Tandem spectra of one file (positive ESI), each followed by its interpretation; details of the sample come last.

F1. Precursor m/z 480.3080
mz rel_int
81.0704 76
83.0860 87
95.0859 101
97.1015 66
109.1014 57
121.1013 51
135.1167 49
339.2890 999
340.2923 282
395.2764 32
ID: lysophosphatidylethanolamine; LPE 18:1; C23H46NO7P; [M+H]+. Eluted at 5.1 min.
Annotated peaks: 339.2890 C21H39O3+ (C2H8NO4P lost); 135.1167 C10H15+; 121.1013 C9H13+; 109.1014 C8H13+; 97.1015 C7H13+; 95.0859 C7H11+; 83.0860 C6H11+; 81.0704 C6H9+

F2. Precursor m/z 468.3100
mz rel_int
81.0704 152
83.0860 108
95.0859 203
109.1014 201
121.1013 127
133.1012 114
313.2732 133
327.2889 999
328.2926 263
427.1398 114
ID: Lipid: LPE 17:0 (C22H46NO7P, [M+H]+). Eluted at 5.2 min.
Annotated peaks: 327.2889 C20H39O3+ (C2H8NO4P lost); 313.2732 C19H37O3+ (C3H10NO4P lost); 133.1012 C10H13+; 121.1013 C9H13+; 109.1014 C8H13+; 95.0859 C7H11+; 83.0860 C6H11+; 81.0704 C6H9+

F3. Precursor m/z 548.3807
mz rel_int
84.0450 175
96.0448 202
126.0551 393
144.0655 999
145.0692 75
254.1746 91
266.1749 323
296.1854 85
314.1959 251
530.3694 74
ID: C28H54NO9+; most likely C28H53NO9 as [M+H]+. No structure assigned. Estimated probability 0.95. Eluted at 5.2 min.
Annotated peaks: 530.3694 C28H52NO8+ (H2O lost); 314.1959 C16H28NO5+; 296.1854 C16H26NO4+; 266.1749 C15H24NO3+; 254.1746 C14H24NO3+; 144.0655 C6H10NO3+; 126.0551 C6H8NO2+; 96.0448 C5H6NO+; 84.0450 C4H6NO+

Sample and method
Organism listed for the study: Homo sapiens
Instrument: Q Exactive
Preparation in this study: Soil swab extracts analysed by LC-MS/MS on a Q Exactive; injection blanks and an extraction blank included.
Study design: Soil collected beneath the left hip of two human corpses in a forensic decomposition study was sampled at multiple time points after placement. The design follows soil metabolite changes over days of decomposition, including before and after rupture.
Setting: pine forest
Time: 4 days since placement
Treatment: corpse decomposition
Health: pre rupture
Material: soil beneath corpse left hip
Study: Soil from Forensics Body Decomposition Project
